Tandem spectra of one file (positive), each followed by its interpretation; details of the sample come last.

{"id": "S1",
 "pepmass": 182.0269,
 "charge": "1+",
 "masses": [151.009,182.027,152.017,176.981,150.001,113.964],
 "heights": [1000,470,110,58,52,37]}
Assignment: Composition C8H8NO2S+; not identified further. Confidence 0.96. Eluted at 1.2 min.
Annotated peaks: 150.001 = C7H4NOS+ (CH4O lost); 151.009 = C7H5NOS+•; 152.017 = C7H6NOS+ (CH2O lost); 182.027 = C8H8NO2S+ precursor

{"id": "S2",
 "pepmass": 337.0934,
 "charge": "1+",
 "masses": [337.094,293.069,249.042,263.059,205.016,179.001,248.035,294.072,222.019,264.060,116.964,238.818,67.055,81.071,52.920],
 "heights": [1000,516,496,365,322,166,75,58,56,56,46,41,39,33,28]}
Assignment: Unassigned. Eluted at 1.6 min.

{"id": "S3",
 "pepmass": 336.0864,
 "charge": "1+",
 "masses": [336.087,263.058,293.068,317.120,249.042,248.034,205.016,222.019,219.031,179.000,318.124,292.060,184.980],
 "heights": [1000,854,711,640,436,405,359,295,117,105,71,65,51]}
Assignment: No confident match or formula. Eluted at 1.6 min.

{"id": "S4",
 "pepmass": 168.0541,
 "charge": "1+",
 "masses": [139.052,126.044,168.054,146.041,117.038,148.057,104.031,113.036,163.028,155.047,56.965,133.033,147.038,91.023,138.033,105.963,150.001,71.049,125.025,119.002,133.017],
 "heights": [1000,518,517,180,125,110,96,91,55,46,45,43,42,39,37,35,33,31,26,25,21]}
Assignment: Unassigned. Eluted at 1.8 min.

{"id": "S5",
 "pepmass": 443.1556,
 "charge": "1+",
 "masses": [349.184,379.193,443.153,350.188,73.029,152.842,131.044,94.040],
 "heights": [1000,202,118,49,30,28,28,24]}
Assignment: Not annotated. Eluted at 1.8 min.

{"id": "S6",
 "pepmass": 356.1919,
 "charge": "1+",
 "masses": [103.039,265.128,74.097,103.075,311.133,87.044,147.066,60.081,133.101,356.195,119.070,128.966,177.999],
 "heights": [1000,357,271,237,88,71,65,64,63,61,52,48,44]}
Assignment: Composition C14H30NO9+; not identified further. Class: Carboxylic acids and derivatives. Confidence 0.95. Eluted at 1.8 min.
Annotated peaks: 87.044 = C4H7O2+; 103.039 = C4H7O3+; 103.075 = C5H11O2+; 119.070 = C5H11O3+; 147.066 = C6H11O4+; 177.999 = C4H4NO7+; 265.128 = C11H21O7+ (C3H9NO2 lost); 311.133 = C12H23O9+ (C2H7N lost); 356.195 = C14H30NO9+ precursor

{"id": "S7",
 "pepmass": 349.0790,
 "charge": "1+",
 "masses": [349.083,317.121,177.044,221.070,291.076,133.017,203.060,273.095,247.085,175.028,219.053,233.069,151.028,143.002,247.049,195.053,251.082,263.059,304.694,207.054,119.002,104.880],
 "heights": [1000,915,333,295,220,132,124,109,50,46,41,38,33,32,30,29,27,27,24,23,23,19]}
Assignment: Unknown. Eluted at 1.9 min.

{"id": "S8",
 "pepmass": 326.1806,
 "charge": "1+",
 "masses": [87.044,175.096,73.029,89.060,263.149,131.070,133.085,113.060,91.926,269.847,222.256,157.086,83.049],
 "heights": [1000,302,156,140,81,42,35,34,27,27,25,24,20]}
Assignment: Ion C13H28NO8+, likely [M+NH4]+ of C13H24O8; structure open. Class: Carboxylic acids and derivatives. Confidence 0.98. Eluted at 2.0 min.
Annotated peaks: 73.029 = C3H5O2+; 87.044 = C4H7O2+; 89.060 = C4H9O2+; 131.070 = C6H11O3+; 175.096 = C8H15O4+; 263.149 = C12H23O6+ (CH5NO2 lost)
Ranked candidates for C13H24O8 [M+NH4]+: O=CCOCCOCCOCCOCCOCCOC=O (in silico), p=12%; CC(=O)OCCOCCOCCOCCOCCOC=O (in silico), p=9%; something else, p=79%

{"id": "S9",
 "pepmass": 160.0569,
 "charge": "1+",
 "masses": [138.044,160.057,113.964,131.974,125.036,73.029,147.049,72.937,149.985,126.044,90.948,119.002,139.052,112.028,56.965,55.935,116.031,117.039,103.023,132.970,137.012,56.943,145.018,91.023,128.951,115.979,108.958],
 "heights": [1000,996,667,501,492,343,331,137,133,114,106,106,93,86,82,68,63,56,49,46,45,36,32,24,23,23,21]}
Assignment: No annotation. Eluted at 2.1 min.

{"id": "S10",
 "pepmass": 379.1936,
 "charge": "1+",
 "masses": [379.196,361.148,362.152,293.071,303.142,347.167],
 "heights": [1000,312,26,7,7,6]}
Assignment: No annotation. Eluted at 2.1 min.

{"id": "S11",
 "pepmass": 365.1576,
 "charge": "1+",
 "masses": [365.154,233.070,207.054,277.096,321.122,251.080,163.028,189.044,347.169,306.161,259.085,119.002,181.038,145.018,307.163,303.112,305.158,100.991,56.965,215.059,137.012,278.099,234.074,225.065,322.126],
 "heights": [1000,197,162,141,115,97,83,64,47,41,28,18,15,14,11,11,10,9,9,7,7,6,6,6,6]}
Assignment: Unknown. Eluted at 2.2 min.

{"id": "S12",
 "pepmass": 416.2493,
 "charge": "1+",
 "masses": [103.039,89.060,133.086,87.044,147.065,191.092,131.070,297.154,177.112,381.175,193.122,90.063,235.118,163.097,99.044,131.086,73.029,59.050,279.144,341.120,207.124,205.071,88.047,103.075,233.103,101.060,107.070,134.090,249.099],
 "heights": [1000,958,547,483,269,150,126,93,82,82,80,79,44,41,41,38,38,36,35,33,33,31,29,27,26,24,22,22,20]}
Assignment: Ion C17H38NO10+, likely [M+NH4]+ of C17H34O10; structure open. Confidence 0.91. Eluted at 2.4 min.
Annotated peaks: 87.044 = C4H7O2+; 89.060 = C4H9O2+; 99.044 = C5H7O2+; 103.039 = C4H7O3+; 131.070 = C6H11O3+; 147.065 = C6H11O4+; 163.097 = C7H15O4+; 191.092 = C8H15O5+; 193.122 = C12H17O2+; 297.154 = C12H25O8+
Ranked candidates for C17H34O10 [M+NH4]+: COC(=O)COCCOCCOCCOCCOCCOCCOCCO, p=37%; O=C(O)CCOCCOCCOCCOCCOCCOCCOCCO, p=7%; something else, p=56%

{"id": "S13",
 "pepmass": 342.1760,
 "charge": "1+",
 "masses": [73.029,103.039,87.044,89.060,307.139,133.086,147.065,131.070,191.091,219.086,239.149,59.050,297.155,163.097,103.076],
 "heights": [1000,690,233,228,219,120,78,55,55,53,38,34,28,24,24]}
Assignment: Ion C13H28NO9+, likely [M+NH4]+ of C13H24O9; structure open. Confidence 0.97. Eluted at 2.4 min.
Annotated peaks: 73.029 = C3H5O2+; 87.044 = C4H7O2+; 89.060 = C4H9O2+; 103.039 = C4H7O3+; 131.070 = C6H11O3+; 147.065 = C6H11O4+; 191.091 = C8H15O5+; 307.139 = C13H23O8+ (H2O + NH3 lost)
Ranked candidates for C13H24O9 [M+NH4]+: O=COCCOCCOCCOCCOCCOCC(=O)O (in silico), p=9%; O=COC(=O)COCCOCCOCCOCCOCCO (in silico), p=6%; something else, p=85%

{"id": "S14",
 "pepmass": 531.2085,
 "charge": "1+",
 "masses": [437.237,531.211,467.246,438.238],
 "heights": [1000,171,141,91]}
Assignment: No annotation. Eluted at 2.4 min.

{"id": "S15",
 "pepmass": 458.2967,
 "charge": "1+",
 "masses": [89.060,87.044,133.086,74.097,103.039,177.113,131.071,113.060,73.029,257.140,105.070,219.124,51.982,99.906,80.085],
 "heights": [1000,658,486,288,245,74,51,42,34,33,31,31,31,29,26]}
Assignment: Composition C20H44NO10+; not identified further. Class: Organooxygen compounds. Confidence 0.98. Eluted at 2.5 min.
Annotated peaks: 87.044 = C4H7O2+; 89.060 = C4H9O2+; 103.039 = C4H7O3+; 113.060 = C6H9O2+; 131.071 = C6H11O3+

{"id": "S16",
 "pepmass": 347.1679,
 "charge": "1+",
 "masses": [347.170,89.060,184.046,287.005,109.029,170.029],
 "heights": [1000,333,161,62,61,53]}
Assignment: Ion C14H28NaO8+, likely [M+Na]+ of C14H28O8; structure open. Another ion of the same compound would help confirm this. Confidence 0.92. Eluted at 2.6 min.
Annotated peaks: 89.060 = C4H9O2+; 109.029 = C6H5O2+; 347.170 = C14H28NaO8+ precursor

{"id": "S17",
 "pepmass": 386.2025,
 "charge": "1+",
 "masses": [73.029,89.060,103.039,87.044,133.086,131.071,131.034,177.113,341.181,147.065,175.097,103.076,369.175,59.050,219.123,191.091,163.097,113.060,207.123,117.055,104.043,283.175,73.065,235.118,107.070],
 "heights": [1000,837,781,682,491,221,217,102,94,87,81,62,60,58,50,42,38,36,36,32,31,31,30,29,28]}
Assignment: Ion C15H32NO10+, likely [M+NH4]+ of C15H28O10; structure open. Confidence 0.94. Eluted at 2.7 min.
Annotated peaks: 59.050 = C3H7O+; 73.029 = C3H5O2+; 87.044 = C4H7O2+; 89.060 = C4H9O2+; 103.039 = C4H7O3+; 103.076 = C5H11O2+; 131.034 = C5H7O4+; 131.071 = C6H11O3+; 147.065 = C6H11O4+; 175.097 = C8H15O4+; 191.091 = C8H15O5+; 219.123 = C10H19O5+; 341.181 = C14H29O9+ (CH3NO lost); 369.175 = C15H29O10+ (NH3 lost)

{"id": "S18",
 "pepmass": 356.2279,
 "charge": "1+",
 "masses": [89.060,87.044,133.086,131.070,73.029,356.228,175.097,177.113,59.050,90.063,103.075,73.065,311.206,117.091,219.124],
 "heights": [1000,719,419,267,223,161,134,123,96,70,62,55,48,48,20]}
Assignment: Ion C15H34NO8+, likely [M+NH4]+ of C15H30O8; structure open. Confidence 0.91. Eluted at 2.8 min.
Annotated peaks: 59.050 = C3H7O+; 73.029 = C3H5O2+; 73.065 = C4H9O+; 87.044 = C4H7O2+; 89.060 = C4H9O2+; 103.075 = C5H11O2+; 117.091 = C6H13O2+; 131.070 = C6H11O3+; 175.097 = C8H15O4+; 311.206 = C14H31O7+ (CH3NO lost); 356.228 = C15H34NO8+ precursor
Ranked candidates for C15H30O8 [M+NH4]+: COCCOCCOCCOCCOCCOCCC(=O)OC, p=40%; COCCOCCOCCOCCOCCOCCOCC=O, p=4%; something else, p=56%

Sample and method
Mass spectrometer: Q Exactive
Sample: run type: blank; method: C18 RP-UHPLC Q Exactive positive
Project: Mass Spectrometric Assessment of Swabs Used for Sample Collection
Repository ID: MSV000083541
